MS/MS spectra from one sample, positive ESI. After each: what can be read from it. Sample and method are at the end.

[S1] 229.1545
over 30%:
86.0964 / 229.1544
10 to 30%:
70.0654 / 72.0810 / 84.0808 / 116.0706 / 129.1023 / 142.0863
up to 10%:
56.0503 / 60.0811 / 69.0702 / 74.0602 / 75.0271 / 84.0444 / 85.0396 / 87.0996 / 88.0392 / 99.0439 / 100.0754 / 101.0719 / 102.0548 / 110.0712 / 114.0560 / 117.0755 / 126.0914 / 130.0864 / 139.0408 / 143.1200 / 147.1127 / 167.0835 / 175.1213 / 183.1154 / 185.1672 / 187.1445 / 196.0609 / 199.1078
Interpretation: C11H21N2O3+; most likely C11H20N2O3 as [M+H]+. No structure assigned. Class: Carboxylic acids and derivatives. Estimated probability 0.91. RT 0.5 min.
Peak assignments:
  229.1544: C11H21N2O3+ precursor
  199.1078: C9H15N2O3+
  187.1445: C9H19N2O2+
  147.1127: C6H15N2O2+
  142.0863: C7H12NO2+
  130.0864: C6H12NO2+
  129.1023: C6H13N2O+
  126.0914: C7H12NO+
  116.0706: C5H10NO2+
  102.0548: C4H8NO2+
  100.0754: C5H10NO+
  99.0439: C5H7O2+
  88.0392: C3H6NO2+
  86.0964: C5H12N+
  85.0396: C3H5N2O+
  84.0808: C5H10N+
  84.0444: C4H6NO+
  74.0602: C3H8NO+
  72.0810: C4H10N+
  70.0654: C4H8N+
  69.0702: C5H9+
  60.0811: C3H10N+

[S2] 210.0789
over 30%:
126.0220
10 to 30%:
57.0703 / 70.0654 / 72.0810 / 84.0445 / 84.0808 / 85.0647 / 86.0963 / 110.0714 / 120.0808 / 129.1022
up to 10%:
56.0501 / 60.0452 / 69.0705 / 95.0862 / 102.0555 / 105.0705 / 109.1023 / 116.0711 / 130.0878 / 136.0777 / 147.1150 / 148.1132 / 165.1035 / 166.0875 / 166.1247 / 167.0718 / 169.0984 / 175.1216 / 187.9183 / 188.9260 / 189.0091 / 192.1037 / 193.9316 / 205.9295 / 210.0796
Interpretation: C7H16NO4S+; most likely C7H15NO4S as [M+H]+. No structure assigned. Class: Fatty Acyls. Estimated probability 0.94. RT 0.7 min.
Peak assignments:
  210.0796: C7H16NO4S+ precursor
  126.0220: C2H8NO3S+
  86.0963: C5H12N+
  85.0647: C5H9O+
  84.0808: C5H10N+
  84.0445: C4H6NO+
  72.0810: C4H10N+
  70.0654: C4H8N+
  69.0705: C5H9+
  60.0452: C2H6NO+
  57.0703: C4H9+
Possible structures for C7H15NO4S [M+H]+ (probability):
  Tau-C5:0, CCCCC(=O)NCCS(=O)(=O)O (in silico): 0.08
  CC(C)CC(=O)NCCS(=O)(=O)O (in silico): 0.04
  other: 0.88

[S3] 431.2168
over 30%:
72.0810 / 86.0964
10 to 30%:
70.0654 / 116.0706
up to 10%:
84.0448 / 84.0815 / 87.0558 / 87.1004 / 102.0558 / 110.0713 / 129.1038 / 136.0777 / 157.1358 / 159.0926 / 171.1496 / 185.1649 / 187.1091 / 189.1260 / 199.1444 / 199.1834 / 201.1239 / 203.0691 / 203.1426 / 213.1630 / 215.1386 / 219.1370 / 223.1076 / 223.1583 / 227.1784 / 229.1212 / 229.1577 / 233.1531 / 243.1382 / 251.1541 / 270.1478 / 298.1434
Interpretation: C18H31N4O8+; most likely C18H30N4O8 as [M+H]+. No structure assigned. Estimated probability 0.93. RT 1.8 min.
Peak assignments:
  223.1076: C11H15N2O3+
  219.1370: C14H19O2+
  215.1386: C10H19N2O3+
  213.1630: C16H21+
  201.1239: C9H17N2O3+
  199.1444: C10H19N2O2+
  185.1649: C10H21N2O+
  171.1496: C9H19N2O+
  116.0706: C5H10NO2+
  110.0713: C5H8N3+
  102.0558: C4H8NO2+
  86.0964: C5H12N+
  84.0815: C5H10N+
  72.0810: C4H10N+
  70.0654: C4H8N+
Possible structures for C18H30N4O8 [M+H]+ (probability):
  CC(C)CC(NC(=O)C(CC(=O)O)NC(=O)C(N)CO)C(=O)N1CCCC1C(=O)O (in silico): 0.09
  CCC(C)C(NC(=O)C(CC(=O)O)NC(=O)C(N)CO)C(=O)N1CCCC1C(=O)O (in silico): 0.03
  other: 0.88

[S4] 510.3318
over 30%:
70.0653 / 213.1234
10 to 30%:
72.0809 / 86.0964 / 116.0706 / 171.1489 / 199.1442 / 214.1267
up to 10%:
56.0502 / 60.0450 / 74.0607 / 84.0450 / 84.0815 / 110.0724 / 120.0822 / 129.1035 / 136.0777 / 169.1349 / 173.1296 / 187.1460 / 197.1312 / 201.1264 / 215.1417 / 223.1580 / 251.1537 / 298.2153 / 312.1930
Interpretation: The ion is C25H44N5O6+. Class: Polypeptides. Estimated probability 0.99. RT 2.0 min.
Peak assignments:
  251.1537: C17H19N2+
  213.1234: C10H17N2O3+
  199.1442: C10H19N2O2+
  197.1312: C15H17+
  171.1489: C9H19N2O+
  116.0706: C5H10NO2+
  86.0964: C5H12N+
  72.0809: C4H10N+
  70.0653: C4H8N+

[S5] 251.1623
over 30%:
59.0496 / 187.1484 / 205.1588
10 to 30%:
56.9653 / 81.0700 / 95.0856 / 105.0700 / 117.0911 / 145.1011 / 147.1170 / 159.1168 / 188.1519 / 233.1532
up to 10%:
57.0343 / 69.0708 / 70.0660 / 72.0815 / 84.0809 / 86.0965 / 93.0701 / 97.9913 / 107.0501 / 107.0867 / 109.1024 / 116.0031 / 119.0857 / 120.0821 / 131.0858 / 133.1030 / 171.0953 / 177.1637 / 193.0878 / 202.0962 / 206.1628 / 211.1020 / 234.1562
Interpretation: C15H23O3+; most likely C15H22O3 as [M+H]+. No structure assigned. Estimated probability 0.97. RT 2.5 min.
Peak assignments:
  233.1532: C15H21O2+
  205.1588: C14H21O+
  187.1484: C14H19+
  177.1637: C13H21+
  159.1168: C12H15+
  147.1170: C11H15+
  145.1011: C11H13+
  131.0858: C10H11+
  119.0857: C9H11+
  117.0911: C6H13O2+
  107.0501: C7H7O+
  105.0700: C8H9+
  95.0856: C7H11+
  93.0701: C7H9+
  81.0700: C6H9+
  69.0708: C5H9+
  59.0496: C3H7O+
  57.0343: C3H5O+

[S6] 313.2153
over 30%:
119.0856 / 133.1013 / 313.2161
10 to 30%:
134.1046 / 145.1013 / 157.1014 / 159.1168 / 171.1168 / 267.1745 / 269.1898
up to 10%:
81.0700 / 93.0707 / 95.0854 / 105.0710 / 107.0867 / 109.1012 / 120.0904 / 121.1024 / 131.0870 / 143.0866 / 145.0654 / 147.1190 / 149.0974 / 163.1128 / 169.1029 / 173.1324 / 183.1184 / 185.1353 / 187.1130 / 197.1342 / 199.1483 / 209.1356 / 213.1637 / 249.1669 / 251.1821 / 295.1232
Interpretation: Best ion formula, uncertain: C21H29O2+. Estimated probability 0.76. RT 3.8 min.
Peak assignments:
  313.2161: C21H29O2+ precursor
  269.1898: C19H25O+
  267.1745: C19H23O+
  213.1637: C16H21+
  199.1483: C15H19+
  173.1324: C13H17+
  171.1168: C13H15+
  159.1168: C12H15+
  157.1014: C12H13+
  145.1013: C11H13+
  133.1013: C10H13+
  119.0856: C9H11+
  109.1012: C8H13+
  95.0854: C7H11+
  93.0707: C7H9+
  81.0700: C6H9+

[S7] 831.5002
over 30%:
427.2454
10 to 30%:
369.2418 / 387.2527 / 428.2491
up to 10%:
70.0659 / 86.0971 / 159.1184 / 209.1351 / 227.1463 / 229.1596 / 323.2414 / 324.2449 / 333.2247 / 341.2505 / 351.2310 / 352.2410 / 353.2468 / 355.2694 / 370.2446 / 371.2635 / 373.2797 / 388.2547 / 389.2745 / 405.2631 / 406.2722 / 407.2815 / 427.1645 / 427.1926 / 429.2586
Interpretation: The ion is C48H72NaO10+. Class: Steroids and steroid derivatives. Estimated probability 0.99. RT 3.9 min.
Peak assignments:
  323.2414: C16H35O6+

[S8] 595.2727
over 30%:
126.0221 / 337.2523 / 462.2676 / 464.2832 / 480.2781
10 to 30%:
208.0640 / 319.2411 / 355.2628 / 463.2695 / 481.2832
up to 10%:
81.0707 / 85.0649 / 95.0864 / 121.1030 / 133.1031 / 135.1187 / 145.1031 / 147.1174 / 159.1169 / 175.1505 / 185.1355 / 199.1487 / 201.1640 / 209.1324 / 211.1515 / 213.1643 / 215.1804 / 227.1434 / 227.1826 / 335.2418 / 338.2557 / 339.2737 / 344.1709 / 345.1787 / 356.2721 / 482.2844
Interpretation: The ion is C26H47N2O9S2+. This ion alone may not settle the call. Estimated probability 0.95. RT 4.0 min.
Peak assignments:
  480.2781: C23H46NO5S2+
  355.2628: C24H35O2+
  339.2737: C21H39OS+
  227.1826: C14H27S+
  227.1434: C16H19O+
  215.1804: C16H23+
  213.1643: C16H21+
  208.0640: C7H14NO4S+
  201.1640: C15H21+
  199.1487: C15H19+
  175.1505: C10H23S+
  159.1169: C12H15+
  147.1174: C11H15+
  126.0221: C2H8NO3S+
  95.0864: C7H11+
  85.0649: C5H9O+

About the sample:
Species: Mus musculus
Mass spectrometer: Q-Exactive
Preparation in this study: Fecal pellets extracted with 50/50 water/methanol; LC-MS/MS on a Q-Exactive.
Dose: 8 weeks
Medium: high-fat diet
Time: collection 9
Setting: On counter
Cage: 3
Genotype: LDLR knockout
Treatment: room air control
Extract: 50/50 water/methanol
Latitude and longitude as deposited: 32.84 N, 117.26 W
Material: feces
Data set: Mouse Fecal Metabolites
